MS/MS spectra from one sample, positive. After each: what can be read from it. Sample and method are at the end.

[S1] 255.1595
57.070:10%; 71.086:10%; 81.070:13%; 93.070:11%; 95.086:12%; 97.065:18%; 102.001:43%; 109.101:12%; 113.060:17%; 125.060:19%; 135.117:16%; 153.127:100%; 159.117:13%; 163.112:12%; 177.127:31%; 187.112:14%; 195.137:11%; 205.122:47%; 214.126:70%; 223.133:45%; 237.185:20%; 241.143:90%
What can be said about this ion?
Composition C14H23O4+; not identified further. Elutes at 8.4 min.
Annotated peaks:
  241.143 C13H21O4+
  223.133 C13H19O3+
  205.122 C13H17O2+
  195.137 C12H19O2+
  187.112 C13H15O+
  177.127 C12H17O+
  163.112 C11H15O+
  159.117 C12H15+
  153.127 C10H17O+
  135.117 C10H15+
  125.060 C7H9O2+
  113.060 C6H9O2+
  109.101 C8H13+
  97.065 C6H9O+
  95.086 C7H11+
  93.070 C7H9+
  81.070 C6H9+
  71.086 C5H11+
  57.070 C4H9+

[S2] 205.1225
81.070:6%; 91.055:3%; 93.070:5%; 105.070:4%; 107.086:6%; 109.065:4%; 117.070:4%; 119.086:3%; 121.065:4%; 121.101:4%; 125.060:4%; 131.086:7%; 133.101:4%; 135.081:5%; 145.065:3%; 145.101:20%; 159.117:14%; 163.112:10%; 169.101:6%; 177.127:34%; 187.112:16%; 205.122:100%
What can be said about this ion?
Composition C13H17O2+; not identified further. May be an in-source fragment of S1. Elutes at 8.4 min.
Annotated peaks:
  205.122 C13H17O2+ precursor
  187.112 C13H15O+
  177.127 C12H17O+
  169.101 C13H13+
  163.112 C11H15O+
  159.117 C12H15+
  145.101 C11H13+
  145.065 C10H9O+
  135.081 C9H11O+
  133.101 C10H13+
  131.086 C10H11+
  125.060 C7H9O2+
  121.101 C9H13+
  121.065 C8H9O+
  119.086 C9H11+
  117.070 C9H9+
  109.065 C7H9O+
  107.086 C8H11+
  105.070 C8H9+
  93.070 C7H9+
  91.055 C7H7+
  81.070 C6H9+

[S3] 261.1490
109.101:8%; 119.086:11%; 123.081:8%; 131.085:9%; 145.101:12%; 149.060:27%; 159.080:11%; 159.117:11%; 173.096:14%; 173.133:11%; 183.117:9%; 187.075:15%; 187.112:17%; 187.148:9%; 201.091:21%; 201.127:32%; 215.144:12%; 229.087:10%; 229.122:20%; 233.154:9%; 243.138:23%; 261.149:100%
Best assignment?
Composition C16H21O3+; not identified further. Elutes at 8.4 min.
Annotated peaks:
  261.149 C16H21O3+ precursor
  243.138 C16H19O2+
  233.154 C15H21O2+
  229.122 C15H17O2+
  215.144 C15H19O+
  201.127 C14H17O+
  201.091 C13H13O2+
  187.148 C14H19+
  187.112 C13H15O+
  187.075 C12H11O2+
  183.117 C14H15+
  173.133 C13H17+
  173.096 C12H13O+
  159.117 C12H15+
  159.080 C11H11O+
  149.060 C9H9O2+
  145.101 C11H13+
  131.085 C10H11+
  119.086 C9H11+
  109.101 C8H13+

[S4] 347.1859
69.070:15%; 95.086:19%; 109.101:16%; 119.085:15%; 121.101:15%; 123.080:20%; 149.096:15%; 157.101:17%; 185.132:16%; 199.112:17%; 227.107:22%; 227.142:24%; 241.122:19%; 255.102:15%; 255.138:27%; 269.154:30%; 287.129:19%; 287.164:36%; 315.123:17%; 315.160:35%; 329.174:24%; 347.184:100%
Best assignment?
Composition C20H27O5+; not identified further. Elutes at 8.4 min.
Annotated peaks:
  347.184 C20H27O5+ precursor
  329.174 C20H25O4+
  315.160 C19H23O4+
  287.164 C18H23O3+
  287.129 C17H19O4+
  269.154 C18H21O2+
  255.138 C17H19O2+
  241.122 C16H17O2+
  227.142 C16H19O+
  227.107 C15H15O2+
  199.112 C14H15O+
  185.132 C14H17+
  157.101 C12H13+
  149.096 C10H13O+
  121.101 C9H13+
  119.085 C9H11+
  109.101 C8H13+
  95.086 C7H11+
  69.070 C5H9+

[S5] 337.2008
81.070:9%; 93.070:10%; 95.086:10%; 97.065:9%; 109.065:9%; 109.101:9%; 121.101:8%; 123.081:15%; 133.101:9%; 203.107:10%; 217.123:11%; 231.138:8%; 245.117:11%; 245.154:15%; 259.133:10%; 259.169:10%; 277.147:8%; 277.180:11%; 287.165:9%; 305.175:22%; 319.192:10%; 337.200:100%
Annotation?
Tentative composition C19H29O5+. Elutes at 8.4 min.
Annotated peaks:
  337.200 C19H29O5+ precursor
  319.192 C19H27O4+
  305.175 C18H25O4+
  287.165 C18H23O3+
  277.180 C17H25O3+
  259.169 C17H23O2+
  259.133 C16H19O3+
  245.154 C16H21O2+
  231.138 C15H19O2+
  217.123 C14H17O2+
  203.107 C13H15O2+
  133.101 C10H13+
  121.101 C9H13+
  109.101 C8H13+
  109.065 C7H9O+
  97.065 C6H9O+
  95.086 C7H11+
  93.070 C7H9+
  81.070 C6H9+

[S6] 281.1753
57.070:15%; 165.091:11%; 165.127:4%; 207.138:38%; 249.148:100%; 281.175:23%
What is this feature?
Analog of Methyl jasmonate (CCC=CCC1C(=O)CCC1CC(=O)OC); mass difference +56.0262, +C3H4O. Formula C16H24O4, [M+H]+. The link is tentative. Elutes at 8.5 min.
Annotated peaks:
  281.175 C16H25O4+ precursor
  249.148 C15H21O3+
  207.138 C13H19O2+
  165.127 C11H17O+
  165.091 C10H13O2+
  57.070 C4H9+

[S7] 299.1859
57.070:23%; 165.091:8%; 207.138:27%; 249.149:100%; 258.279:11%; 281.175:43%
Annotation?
Composition C16H27O5+; not identified further. Elutes at 8.5 min.
Annotated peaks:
  281.175 C16H25O4+
  249.149 C15H21O3+
  207.138 C13H19O2+
  165.091 C10H13O2+
  57.070 C4H9+

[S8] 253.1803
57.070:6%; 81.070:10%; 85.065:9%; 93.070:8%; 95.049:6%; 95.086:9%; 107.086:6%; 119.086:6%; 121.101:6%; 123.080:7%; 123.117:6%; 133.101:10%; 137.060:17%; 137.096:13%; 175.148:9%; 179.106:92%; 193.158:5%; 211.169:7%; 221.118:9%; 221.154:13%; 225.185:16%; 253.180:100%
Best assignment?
Composition C15H25O3+; not identified further. Elutes at 8.5 min.
Annotated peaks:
  253.180 C15H25O3+ precursor
  225.185 C14H25O2+
  221.154 C14H21O2+
  211.169 C13H23O2+
  193.158 C13H21O+
  179.106 C11H15O2+
  175.148 C13H19+
  137.096 C9H13O+
  137.060 C8H9O2+
  133.101 C10H13+
  123.117 C9H15+
  121.101 C9H13+
  119.086 C9H11+
  107.086 C8H11+
  95.086 C7H11+
  95.049 C6H7O+
  93.070 C7H9+
  85.065 C5H9O+
  81.070 C6H9+
  57.070 C4H9+

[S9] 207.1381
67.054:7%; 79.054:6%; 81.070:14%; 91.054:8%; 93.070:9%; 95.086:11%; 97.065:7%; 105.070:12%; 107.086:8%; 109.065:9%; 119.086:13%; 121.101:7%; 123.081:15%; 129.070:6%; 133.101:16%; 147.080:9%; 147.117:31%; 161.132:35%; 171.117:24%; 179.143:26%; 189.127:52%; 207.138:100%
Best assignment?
Composition C13H19O2+; not identified further. May be an in-source fragment of S6. Elutes at 8.5 min.
Annotated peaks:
  207.138 C13H19O2+ precursor
  189.127 C13H17O+
  179.143 C12H19O+
  171.117 C13H15+
  161.132 C12H17+
  147.117 C11H15+
  147.080 C10H11O+
  133.101 C10H13+
  129.070 C10H9+
  121.101 C9H13+
  119.086 C9H11+
  109.065 C7H9O+
  107.086 C8H11+
  105.070 C8H9+
  97.065 C6H9O+
  95.086 C7H11+
  93.070 C7H9+
  91.054 C7H7+
  81.070 C6H9+
  79.054 C6H7+
  67.054 C5H7+

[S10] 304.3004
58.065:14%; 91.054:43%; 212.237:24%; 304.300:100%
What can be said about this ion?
[M]+ of C21H38N: Benzododecinium, CCCCCCCCCCCC[N+](C)(C)Cc1ccccc1, or an isomer much like it. Likely class: Benzene and substituted derivatives. Elutes at 8.5 min.
Ranked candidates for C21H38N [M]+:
  Benzododecinium, CCCCCCCCCCCC[N+](C)(C)Cc1ccccc1: 0.97
  something else: 0.03
Annotated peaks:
  304.300 C21H38N+ precursor
  212.237 C14H30N+
  91.054 C7H7+
  58.065 C3H8N+

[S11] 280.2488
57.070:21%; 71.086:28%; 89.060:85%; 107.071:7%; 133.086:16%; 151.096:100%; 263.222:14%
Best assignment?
Likely formula C14H30O4 ([M+NH4]+, ion C14H34NO4+). Elutes at 8.5 min.
Ranked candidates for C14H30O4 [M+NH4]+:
  2-[2-(2-octoxyethoxy)ethoxy]ethanol, CCCCCCCCOCCOCCOCCO: 0.43
  something else: 0.57
Annotated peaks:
  263.222 C14H31O4+
  151.096 C6H15O4+
  107.071 C4H11O3+
  71.086 C5H11+
  57.070 C4H9+

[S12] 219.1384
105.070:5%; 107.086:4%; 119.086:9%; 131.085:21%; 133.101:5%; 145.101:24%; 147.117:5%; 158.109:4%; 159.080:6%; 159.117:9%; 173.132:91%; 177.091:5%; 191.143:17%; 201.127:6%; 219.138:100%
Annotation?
Composition C14H19O2+; not identified further. May be an in-source fragment. Elutes at 8.5 min.
Annotated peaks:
  219.138 C14H19O2+ precursor
  201.127 C14H17O+
  191.143 C13H19O+
  177.091 C11H13O2+
  173.132 C13H17+
  159.117 C12H15+
  159.080 C11H11O+
  147.117 C11H15+
  145.101 C11H13+
  133.101 C10H13+
  131.085 C10H11+
  119.086 C9H11+
  107.086 C8H11+
  105.070 C8H9+

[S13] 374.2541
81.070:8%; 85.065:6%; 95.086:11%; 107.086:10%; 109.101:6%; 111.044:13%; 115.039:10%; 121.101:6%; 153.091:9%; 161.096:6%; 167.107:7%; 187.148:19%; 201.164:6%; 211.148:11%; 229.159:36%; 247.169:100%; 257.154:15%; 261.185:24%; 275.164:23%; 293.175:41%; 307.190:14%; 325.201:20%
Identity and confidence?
Likely formula C19H32O6 ([M+NH4]+, ion C19H36NO6+). Elutes at 8.5 min.
Annotated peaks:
  325.201 C18H29O5+
  307.190 C18H27O4+
  293.175 C17H25O4+
  275.164 C17H23O3+
  261.185 C17H25O2+
  257.154 C17H21O2+
  247.169 C16H23O2+
  229.159 C16H21O+
  211.148 C16H19+
  201.164 C15H21+
  187.148 C14H19+
  167.107 C10H15O2+
  161.096 C11H13O+
  153.091 C9H13O2+
  121.101 C9H13+
  115.039 C5H7O3+
  111.044 C6H7O2+
  109.101 C8H13+
  107.086 C8H11+
  95.086 C7H11+
  85.065 C5H9O+
  81.070 C6H9+

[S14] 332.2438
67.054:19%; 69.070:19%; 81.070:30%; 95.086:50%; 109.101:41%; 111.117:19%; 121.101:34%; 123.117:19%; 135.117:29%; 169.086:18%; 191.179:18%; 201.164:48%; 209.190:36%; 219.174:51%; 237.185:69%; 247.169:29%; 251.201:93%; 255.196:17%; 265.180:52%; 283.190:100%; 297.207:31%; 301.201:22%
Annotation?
Likely formula C17H30O5 ([M+NH4]+, ion C17H34NO5+). Elutes at 8.6 min.
Annotated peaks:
  301.201 C16H29O5+
  297.207 C17H29O4+
  283.190 C16H27O4+
  265.180 C16H25O3+
  255.196 C15H27O3+
  251.201 C16H27O2+
  247.169 C16H23O2+
  237.185 C15H25O2+
  219.174 C15H23O+
  209.190 C14H25O+
  201.164 C15H21+
  191.179 C14H23+
  169.086 C9H13O3+
  135.117 C10H15+
  123.117 C9H15+
  121.101 C9H13+
  111.117 C8H15+
  109.101 C8H13+
  95.086 C7H11+
  81.070 C6H9+
  69.070 C5H9+
  67.054 C5H7+

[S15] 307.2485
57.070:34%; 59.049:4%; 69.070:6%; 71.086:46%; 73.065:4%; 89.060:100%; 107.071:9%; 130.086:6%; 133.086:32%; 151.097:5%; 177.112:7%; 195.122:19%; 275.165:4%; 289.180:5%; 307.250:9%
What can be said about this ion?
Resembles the [M+H]+ spectrum of 3,6,9,12-Tetraoxatetracosan-1-ol (CCCCCCCCCCCCOCCOCCOCCOCCO, m/z 363.3105); the precursor differs by -C4H8. Ion C16H35O5+, neutral C16H34O5. The link is tentative. Elutes at 8.6 min.
Annotated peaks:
  307.250 C16H35O5+ precursor
  195.122 C8H19O5+
  177.112 C8H17O4+
  151.097 C6H15O4+
  133.086 C6H13O3+
  107.071 C4H11O3+
  89.060 C4H9O2+
  73.065 C4H9O+
  71.086 C5H11+
  69.070 C5H9+
  57.070 C4H9+

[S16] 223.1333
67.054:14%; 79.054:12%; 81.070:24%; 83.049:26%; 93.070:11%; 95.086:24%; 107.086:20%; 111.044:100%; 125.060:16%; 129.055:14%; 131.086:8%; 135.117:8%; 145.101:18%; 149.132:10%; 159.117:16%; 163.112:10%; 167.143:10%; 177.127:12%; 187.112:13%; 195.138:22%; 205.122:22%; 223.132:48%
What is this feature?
Composition C13H19O3+; not identified further. Elutes at 8.6 min.
Annotated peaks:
  223.132 C13H19O3+ precursor
  205.122 C13H17O2+
  195.138 C12H19O2+
  187.112 C13H15O+
  177.127 C12H17O+
  167.143 C11H19O+
  163.112 C11H15O+
  159.117 C12H15+
  149.132 C11H17+
  145.101 C11H13+
  135.117 C10H15+
  131.086 C10H11+
  129.055 C6H9O3+
  125.060 C7H9O2+
  111.044 C6H7O2+
  107.086 C8H11+
  95.086 C7H11+
  93.070 C7H9+
  83.049 C5H7O+
  81.070 C6H9+
  79.054 C6H7+
  67.054 C5H7+

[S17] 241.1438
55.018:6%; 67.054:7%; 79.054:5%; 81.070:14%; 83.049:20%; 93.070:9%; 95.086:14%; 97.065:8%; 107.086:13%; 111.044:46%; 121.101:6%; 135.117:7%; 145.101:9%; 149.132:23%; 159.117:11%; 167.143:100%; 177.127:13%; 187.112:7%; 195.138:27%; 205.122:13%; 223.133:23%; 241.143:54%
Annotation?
Composition C13H21O4+; not identified further. Elutes at 8.6 min.
Annotated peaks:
  241.143 C13H21O4+ precursor
  223.133 C13H19O3+
  205.122 C13H17O2+
  195.138 C12H19O2+
  187.112 C13H15O+
  177.127 C12H17O+
  167.143 C11H19O+
  159.117 C12H15+
  149.132 C11H17+
  145.101 C11H13+
  135.117 C10H15+
  121.101 C9H13+
  111.044 C6H7O2+
  107.086 C8H11+
  97.065 C6H9O+
  95.086 C7H11+
  93.070 C7H9+
  83.049 C5H7O+
  81.070 C6H9+
  79.054 C6H7+
  67.054 C5H7+
  55.018 C3H3O+

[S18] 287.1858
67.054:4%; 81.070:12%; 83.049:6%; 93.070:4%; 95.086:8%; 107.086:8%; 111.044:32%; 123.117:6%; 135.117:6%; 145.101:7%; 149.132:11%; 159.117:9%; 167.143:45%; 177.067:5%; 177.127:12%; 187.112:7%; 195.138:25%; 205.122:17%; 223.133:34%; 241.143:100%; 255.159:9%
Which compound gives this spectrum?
Likely formula C15H26O5 ([M+H]+, ion C15H27O5+). Elutes at 8.6 min.
Annotated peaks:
  255.159 C14H23O4+
  241.143 C13H21O4+
  223.133 C13H19O3+
  205.122 C13H17O2+
  195.138 C12H19O2+
  187.112 C13H15O+
  177.127 C12H17O+
  167.143 C11H19O+
  159.117 C12H15+
  149.132 C11H17+
  145.101 C11H13+
  135.117 C10H15+
  123.117 C9H15+
  111.044 C6H7O2+
  107.086 C8H11+
  95.086 C7H11+
  93.070 C7H9+
  83.049 C5H7O+
  81.070 C6H9+
  67.054 C5H7+

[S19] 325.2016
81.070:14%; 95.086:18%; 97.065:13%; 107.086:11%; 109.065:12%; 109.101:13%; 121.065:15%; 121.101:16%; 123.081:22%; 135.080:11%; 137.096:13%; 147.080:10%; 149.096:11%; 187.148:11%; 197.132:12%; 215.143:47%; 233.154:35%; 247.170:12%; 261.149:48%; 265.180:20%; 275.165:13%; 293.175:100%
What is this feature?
Composition C18H29O5+; not identified further. Elutes at 8.6 min.
Annotated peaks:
  293.175 C17H25O4+
  275.165 C17H23O3+
  265.180 C16H25O3+
  261.149 C16H21O3+
  247.170 C16H23O2+
  233.154 C15H21O2+
  215.143 C15H19O+
  197.132 C15H17+
  187.148 C14H19+
  149.096 C10H13O+
  147.080 C10H11O+
  137.096 C9H13O+
  135.080 C9H11O+
  121.101 C9H13+
  121.065 C8H9O+
  109.101 C8H13+
  109.065 C7H9O+
  107.086 C8H11+
  97.065 C6H9O+
  95.086 C7H11+
  81.070 C6H9+

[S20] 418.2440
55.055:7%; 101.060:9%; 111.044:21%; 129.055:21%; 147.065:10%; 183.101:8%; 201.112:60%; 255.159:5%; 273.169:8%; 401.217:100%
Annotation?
Composition C20H36NO8+; not identified further. Elutes at 8.7 min.
Annotated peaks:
  401.217 C20H33O8+
  273.169 C14H25O5+
  255.159 C14H23O4+
  201.112 C10H17O4+
  183.101 C10H15O3+
  147.065 C6H11O4+
  129.055 C6H9O3+
  111.044 C6H7O2+
  101.060 C5H9O2+
  55.055 C4H7+

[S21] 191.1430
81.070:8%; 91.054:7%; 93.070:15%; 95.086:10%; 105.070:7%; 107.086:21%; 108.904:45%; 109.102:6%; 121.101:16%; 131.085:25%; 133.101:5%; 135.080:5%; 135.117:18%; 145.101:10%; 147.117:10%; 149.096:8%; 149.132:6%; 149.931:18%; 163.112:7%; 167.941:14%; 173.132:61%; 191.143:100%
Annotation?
Composition C13H19O+; not identified further. Elutes at 8.7 min.
Annotated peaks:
  191.143 C13H19O+ precursor
  173.132 C13H17+
  163.112 C11H15O+
  149.132 C11H17+
  149.096 C10H13O+
  147.117 C11H15+
  145.101 C11H13+
  135.117 C10H15+
  135.080 C9H11O+
  133.101 C10H13+
  131.085 C10H11+
  121.101 C9H13+
  109.102 C8H13+
  107.086 C8H11+
  105.070 C8H9+
  95.086 C7H11+
  93.070 C7H9+
  91.054 C7H7+
  81.070 C6H9+

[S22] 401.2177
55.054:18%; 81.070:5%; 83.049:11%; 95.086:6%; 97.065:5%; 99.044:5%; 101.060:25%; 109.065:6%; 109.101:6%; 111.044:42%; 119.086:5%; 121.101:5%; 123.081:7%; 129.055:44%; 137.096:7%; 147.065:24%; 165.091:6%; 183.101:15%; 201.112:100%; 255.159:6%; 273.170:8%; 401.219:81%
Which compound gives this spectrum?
Composition C20H33O8+; not identified further. Elutes at 8.7 min.
Annotated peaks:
  401.219 C20H33O8+ precursor
  273.170 C14H25O5+
  255.159 C14H23O4+
  201.112 C10H17O4+
  183.101 C10H15O3+
  165.091 C10H13O2+
  147.065 C6H11O4+
  137.096 C9H13O+
  129.055 C6H9O3+
  121.101 C9H13+
  119.086 C9H11+
  111.044 C6H7O2+
  109.101 C8H13+
  109.065 C7H9O+
  101.060 C5H9O2+
  99.044 C5H7O2+
  97.065 C6H9O+
  95.086 C7H11+
  83.049 C5H7O+
  81.070 C6H9+
  55.054 C4H7+

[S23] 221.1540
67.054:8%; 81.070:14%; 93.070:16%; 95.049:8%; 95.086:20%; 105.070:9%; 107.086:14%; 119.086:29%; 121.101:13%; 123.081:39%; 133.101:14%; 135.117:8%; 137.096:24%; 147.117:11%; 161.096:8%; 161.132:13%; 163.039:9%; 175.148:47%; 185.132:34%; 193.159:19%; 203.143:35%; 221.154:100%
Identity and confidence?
Composition C14H21O2+; not identified further. Elutes at 8.7 min.
Annotated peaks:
  221.154 C14H21O2+ precursor
  203.143 C14H19O+
  193.159 C13H21O+
  185.132 C14H17+
  175.148 C13H19+
  161.132 C12H17+
  161.096 C11H13O+
  147.117 C11H15+
  137.096 C9H13O+
  135.117 C10H15+
  133.101 C10H13+
  121.101 C9H13+
  119.086 C9H11+
  107.086 C8H11+
  105.070 C8H9+
  95.086 C7H11+
  95.049 C6H7O+
  93.070 C7H9+
  81.070 C6H9+
  67.054 C5H7+

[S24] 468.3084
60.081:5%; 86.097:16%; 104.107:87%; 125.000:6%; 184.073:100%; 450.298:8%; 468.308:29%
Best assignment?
lysophosphatidylcholine; LPC 14:0; C22H46NO7P; [M+H]+. Branching and the place of the chain on the backbone are not determined. Elutes at 8.7 min.
Annotated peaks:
  468.308 C22H47NO7P+ precursor
  450.298 C22H45NO6P+
  184.073 C5H15NO4P+
  125.000 C2H6O4P+
  104.107 C5H14NO+
  86.097 C5H12N+
  60.081 C3H10N+

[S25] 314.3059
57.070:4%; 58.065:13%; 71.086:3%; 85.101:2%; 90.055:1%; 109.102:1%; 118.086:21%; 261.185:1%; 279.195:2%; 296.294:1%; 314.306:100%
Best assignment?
Likely formula C19H40NO2 ([M]+, ion C19H40NO2+). Elutes at 8.7 min.
Ranked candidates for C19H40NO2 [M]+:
  (2-methoxy-2-oxoethyl)-dimethyl-tetradecylazanium, CCCCCCCCCCCCCC[N+](C)(C)CC(=O)OC: 0.34
  something else: 0.66
Annotated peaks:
  314.306 C19H40NO2+ precursor
  296.294 C19H38NO+
  118.086 C5H12NO2+
  109.102 C8H13+
  90.055 C3H8NO2+
  85.101 C6H13+
  71.086 C5H11+
  58.065 C3H8N+
  57.070 C4H9+

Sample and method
Listed for the study as a whole: environmental samples, Synechococcus
Acquired on: Q Exactive
This injection: material: marine DOM extract only; method: positive mode, Q Exactive, MS2 DDA
Title: DOM LCMS Interlab Ring Trial - Lab 2
Keywords: Interlab DOM LCMS ring trial
